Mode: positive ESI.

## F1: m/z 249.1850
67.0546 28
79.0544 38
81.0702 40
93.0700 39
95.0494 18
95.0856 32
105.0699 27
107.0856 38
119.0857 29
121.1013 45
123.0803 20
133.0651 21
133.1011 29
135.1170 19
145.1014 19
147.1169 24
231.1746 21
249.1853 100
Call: Composition C16H25O2+; not identified further. Elutes at 3.4 min.
Peak formulas, by exact mass: m/z 67.0546 C5H7+ loss of C11H18O2; m/z 79.0544 C6H7+ loss of C10H18O2; m/z 81.0702 C6H9+ loss of C10H16O2; m/z 93.0700 C7H9+ loss of C9H16O2; m/z 95.0494 C6H7O+ loss of C10H18O; m/z 95.0856 C7H11+ loss of C9H14O2; m/z 105.0699 C8H9+ loss of C8H16O2; m/z 107.0856 C8H11+ loss of C8H14O2; m/z 119.0857 C9H11+ loss of C7H14O2; m/z 121.1013 C9H13+ loss of C7H12O2; m/z 123.0803 C8H11O+ loss of C8H14O; m/z 133.0651 C9H9O+ loss of C7H16O; m/z 133.1011 C10H13+ loss of C6H12O2; m/z 135.1170 C10H15+ loss of C6H10O2; m/z 145.1014 C11H13+ loss of C5H12O2; m/z 147.1169 C11H15+ loss of C5H10O2; m/z 231.1746 C16H23O+ loss of H2O; m/z 249.1853 precursor

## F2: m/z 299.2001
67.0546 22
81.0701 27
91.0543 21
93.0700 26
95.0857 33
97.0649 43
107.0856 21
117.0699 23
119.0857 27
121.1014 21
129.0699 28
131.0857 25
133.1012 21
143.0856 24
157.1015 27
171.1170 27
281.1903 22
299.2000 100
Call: Composition C20H27O2+; not identified further. Elutes at 3.5 min.
Peak formulas, by exact mass: m/z 67.0546 C5H7+; m/z 81.0701 C6H9+; m/z 91.0543 C7H7+; m/z 93.0700 C7H9+; m/z 95.0857 C7H11+; m/z 97.0649 C6H9O+; m/z 107.0856 C8H11+ loss of C12H16O2; m/z 117.0699 C9H9+ loss of C11H18O2; m/z 119.0857 C9H11+ loss of C11H16O2; m/z 121.1014 C9H13+ loss of C11H14O2; m/z 129.0699 C10H9+ loss of C10H18O2; m/z 131.0857 C10H11+ loss of C10H16O2; m/z 133.1012 C10H13+ loss of C10H14O2; m/z 143.0856 C11H11+ loss of C9H16O2; m/z 157.1015 C12H13+ loss of C8H14O2; m/z 171.1170 C13H15+ loss of C7H12O2; m/z 281.1903 C20H25O+ loss of H2O; m/z 299.2000 precursor

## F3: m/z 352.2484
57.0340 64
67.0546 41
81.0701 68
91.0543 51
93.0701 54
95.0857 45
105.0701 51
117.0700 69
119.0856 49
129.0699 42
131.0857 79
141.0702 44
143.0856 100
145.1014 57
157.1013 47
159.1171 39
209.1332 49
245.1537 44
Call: Likely formula C20H30O4 ([M+NH4]+, ion C20H34NO4+). Elutes at 3.6 min.
Peak formulas, by exact mass: m/z 57.0340 C3H5O+; m/z 67.0546 C5H7+; m/z 81.0701 C6H9+; m/z 91.0543 C7H7+; m/z 93.0701 C7H9+; m/z 95.0857 C7H11+; m/z 105.0701 C8H9+; m/z 117.0700 C9H9+; m/z 119.0856 C9H11+; m/z 129.0699 C10H9+; m/z 131.0857 C10H11+; m/z 141.0702 C11H9+; m/z 143.0856 C11H11+; m/z 145.1014 C11H13+; m/z 157.1013 C12H13+ loss of C8H21NO4; m/z 159.1171 C12H15+ loss of C8H19NO4

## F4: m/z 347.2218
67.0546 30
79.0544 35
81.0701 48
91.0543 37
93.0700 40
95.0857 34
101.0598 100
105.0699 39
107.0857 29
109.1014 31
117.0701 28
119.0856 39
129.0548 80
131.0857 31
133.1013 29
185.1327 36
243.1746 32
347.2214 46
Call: Composition C21H31O4+; not identified further. Elutes at 3.6 min.
Peak formulas, by exact mass: m/z 67.0546 C5H7+; m/z 79.0544 C6H7+; m/z 81.0701 C6H9+; m/z 91.0543 C7H7+; m/z 93.0700 C7H9+; m/z 95.0857 C7H11+; m/z 101.0598 C5H9O2+; m/z 105.0699 C8H9+; m/z 107.0857 C8H11+; m/z 109.1014 C8H13+; m/z 117.0701 C9H9+; m/z 119.0856 C9H11+; m/z 129.0548 C6H9O3+; m/z 131.0857 C10H11+; m/z 133.1013 C10H13+; m/z 185.1327 C14H17+ loss of C7H14O4; m/z 243.1746 C17H23O+ loss of C4H8O3; m/z 347.2214 precursor

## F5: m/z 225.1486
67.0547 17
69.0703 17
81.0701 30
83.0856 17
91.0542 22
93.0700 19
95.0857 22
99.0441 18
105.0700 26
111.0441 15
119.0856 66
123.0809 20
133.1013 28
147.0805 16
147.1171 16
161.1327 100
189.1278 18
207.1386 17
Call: Likely formula C13H20O3 ([M+H]+, ion C13H21O3+). Elutes at 3.5 min.
Peak formulas, by exact mass: m/z 67.0547 C5H7+ loss of C8H14O3; m/z 69.0703 C5H9+ loss of C8H12O3; m/z 81.0701 C6H9+ loss of C7H12O3; m/z 83.0856 C6H11+ loss of C7H10O3; m/z 91.0542 C7H7+ loss of C6H14O3; m/z 93.0700 C7H9+ loss of C6H12O3; m/z 95.0857 C7H11+ loss of C6H10O3; m/z 99.0441 C5H7O2+ loss of C8H14O; m/z 105.0700 C8H9+ loss of C5H12O3; m/z 111.0441 C6H7O2+ loss of C7H14O; m/z 119.0856 C9H11+ loss of C4H10O3; m/z 123.0809 C8H11O+ loss of C5H10O2; m/z 133.1013 C10H13+ loss of C3H8O3; m/z 147.0805 C10H11O+ loss of C3H10O2; m/z 147.1171 C11H15+ loss of C2H6O3; m/z 161.1327 C12H17+ loss of CH2O2 + H2O; m/z 189.1278 C13H17O+ loss of 2 H2O; m/z 207.1386 C13H19O2+ loss of H2O

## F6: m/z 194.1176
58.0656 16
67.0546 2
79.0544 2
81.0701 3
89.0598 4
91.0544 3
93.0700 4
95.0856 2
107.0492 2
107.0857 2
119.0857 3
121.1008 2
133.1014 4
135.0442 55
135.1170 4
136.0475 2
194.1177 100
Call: Composition C11H16NO2+; not identified further. Elutes at 3.5 min.
Ranked candidates for C11H16NO2 [M]+: (4-carboxyphenyl)methyl-trimethylazanium, C[N+](C)(C)Cc1ccc(C(=O)O)cc1 30%; none of these 70%
Peak formulas, by exact mass: m/z 58.0656 C3H8N+ loss of C8H8O2; m/z 81.0701 C6H9+ loss of C5H7NO2; m/z 91.0544 C7H7+ loss of C4H9NO2; m/z 93.0700 C7H9+ loss of C4H7NO2; m/z 107.0492 C7H7O+ loss of C4H9NO; m/z 119.0857 C9H11+ loss of C2H5NO2; m/z 121.1008 C9H13+ loss of C2H3NO2; m/z 133.1014 C10H13+ loss of CH3NO2; m/z 135.0442 C8H7O2+ loss of C3H9N; m/z 135.1170 C10H15+ loss of CHNO2; m/z 194.1177 precursor

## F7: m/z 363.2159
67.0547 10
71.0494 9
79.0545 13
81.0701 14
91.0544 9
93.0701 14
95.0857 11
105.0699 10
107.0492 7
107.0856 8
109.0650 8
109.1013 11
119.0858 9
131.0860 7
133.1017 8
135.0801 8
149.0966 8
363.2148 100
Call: Composition C21H31O5+; not identified further. Elutes at 3.5 min.
Peak formulas, by exact mass: m/z 67.0547 C5H7+; m/z 71.0494 C4H7O+; m/z 79.0545 C6H7+; m/z 81.0701 C6H9+; m/z 91.0544 C7H7+; m/z 93.0701 C7H9+; m/z 95.0857 C7H11+; m/z 105.0699 C8H9+; m/z 107.0492 C7H7O+; m/z 107.0856 C8H11+; m/z 109.0650 C7H9O+; m/z 109.1013 C8H13+; m/z 119.0858 C9H11+; m/z 131.0860 C10H11+; m/z 133.1017 C10H13+; m/z 135.0801 C9H11O+; m/z 149.0966 C10H13O+; m/z 363.2148 precursor

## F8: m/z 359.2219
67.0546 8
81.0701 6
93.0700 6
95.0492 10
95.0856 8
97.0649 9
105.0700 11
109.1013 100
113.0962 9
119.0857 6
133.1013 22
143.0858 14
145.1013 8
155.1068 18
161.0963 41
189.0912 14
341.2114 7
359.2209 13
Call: Composition C22H31O4+; not identified further. Elutes at 3.6 min.
Peak formulas, by exact mass: m/z 67.0546 C5H7+; m/z 81.0701 C6H9+; m/z 93.0700 C7H9+; m/z 95.0492 C6H7O+; m/z 95.0856 C7H11+; m/z 97.0649 C6H9O+; m/z 105.0700 C8H9+; m/z 109.1013 C8H13+; m/z 113.0962 C7H13O+; m/z 119.0857 C9H11+; m/z 133.1013 C10H13+; m/z 143.0858 C11H11+; m/z 145.1013 C11H13+; m/z 155.1068 C9H15O2+; m/z 161.0963 C11H13O+ loss of C11H18O3; m/z 189.0912 C12H13O2+ loss of C10H18O2; m/z 341.2114 C22H29O3+ loss of H2O; m/z 359.2209 precursor

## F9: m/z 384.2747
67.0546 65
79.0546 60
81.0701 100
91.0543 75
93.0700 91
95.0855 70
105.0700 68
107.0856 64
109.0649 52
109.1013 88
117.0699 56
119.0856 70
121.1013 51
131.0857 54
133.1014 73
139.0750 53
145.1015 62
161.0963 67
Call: Likely formula C21H34O5 ([M+NH4]+, ion C21H38NO5+). Elutes at 3.6 min.
Peak formulas, by exact mass: m/z 67.0546 C5H7+; m/z 79.0546 C6H7+; m/z 81.0701 C6H9+; m/z 91.0543 C7H7+; m/z 93.0700 C7H9+; m/z 95.0855 C7H11+; m/z 105.0700 C8H9+; m/z 107.0856 C8H11+; m/z 109.0649 C7H9O+; m/z 109.1013 C8H13+; m/z 117.0699 C9H9+; m/z 119.0856 C9H11+; m/z 121.1013 C9H13+; m/z 131.0857 C10H11+; m/z 133.1014 C10H13+; m/z 139.0750 C8H11O2+; m/z 145.1015 C11H13+; m/z 161.0963 C11H13O+

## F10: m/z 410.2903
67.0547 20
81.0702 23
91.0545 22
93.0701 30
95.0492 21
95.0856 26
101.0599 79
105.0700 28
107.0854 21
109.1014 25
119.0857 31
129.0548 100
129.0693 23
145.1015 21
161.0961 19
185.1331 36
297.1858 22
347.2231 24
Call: Likely formula C23H36O5 ([M+NH4]+, ion C23H40NO5+). Elutes at 3.6 min.
Ranked candidates for C23H36O5 [M+NH4]+: COC(=O)CCCC(O)C(O)C=CC=CC=CC=CC1(O)CCCCCCC1 30%; CCCCCC(C)(C#CC=CC=CC=CC(O)C(O)CCCC(=O)OC)OC 15%; none of these 55%
Peak formulas, by exact mass: m/z 67.0547 C5H7+; m/z 81.0702 C6H9+; m/z 91.0545 C7H7+; m/z 93.0701 C7H9+; m/z 95.0492 C6H7O+; m/z 95.0856 C7H11+; m/z 101.0599 C5H9O2+; m/z 105.0700 C8H9+; m/z 107.0854 C8H11+; m/z 109.1014 C8H13+; m/z 119.0857 C9H11+; m/z 129.0548 C6H9O3+; m/z 129.0693 C10H9+; m/z 145.1015 C11H13+; m/z 161.0961 C11H13O+; m/z 185.1331 C14H17+; m/z 297.1858 C20H25O2+ loss of C3H15NO3; m/z 347.2231 C21H31O4+ loss of C2H9NO

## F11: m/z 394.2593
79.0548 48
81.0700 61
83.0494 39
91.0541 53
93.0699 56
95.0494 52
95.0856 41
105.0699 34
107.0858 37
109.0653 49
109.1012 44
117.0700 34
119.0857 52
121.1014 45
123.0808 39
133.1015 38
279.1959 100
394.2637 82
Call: No annotation. Elutes at 3.6 min.

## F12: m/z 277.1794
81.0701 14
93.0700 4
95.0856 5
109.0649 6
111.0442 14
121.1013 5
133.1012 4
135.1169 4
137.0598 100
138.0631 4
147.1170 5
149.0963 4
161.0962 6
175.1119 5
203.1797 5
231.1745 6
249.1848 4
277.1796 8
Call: Composition C17H25O3+; not identified further. Elutes at 3.5 min.
Peak formulas, by exact mass: m/z 81.0701 C6H9+ loss of C11H16O3; m/z 93.0700 C7H9+ loss of C10H16O3; m/z 95.0856 C7H11+ loss of C10H14O3; m/z 109.0649 C7H9O+ loss of C10H16O2; m/z 111.0442 C6H7O2+ loss of C11H18O; m/z 121.1013 C9H13+ loss of C8H12O3; m/z 133.1012 C10H13+ loss of C7H12O3; m/z 135.1169 C10H15+ loss of C7H10O3; m/z 137.0598 C8H9O2+ loss of C9H16O; m/z 147.1170 C11H15+ loss of C6H10O3; m/z 161.0962 C11H13O+ loss of C6H12O2; m/z 175.1119 C12H15O+ loss of C5H10O2; m/z 203.1797 C15H23+ loss of C2H2O3; m/z 231.1745 C16H23O+ loss of CH2O2; m/z 277.1796 precursor

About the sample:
Source given for the study: environmental samples
Acquired on: Q Exactive
Preparation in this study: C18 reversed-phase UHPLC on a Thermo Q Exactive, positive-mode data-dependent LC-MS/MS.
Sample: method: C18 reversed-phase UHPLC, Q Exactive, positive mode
Study: EMP 500 Metabolomics
Tags: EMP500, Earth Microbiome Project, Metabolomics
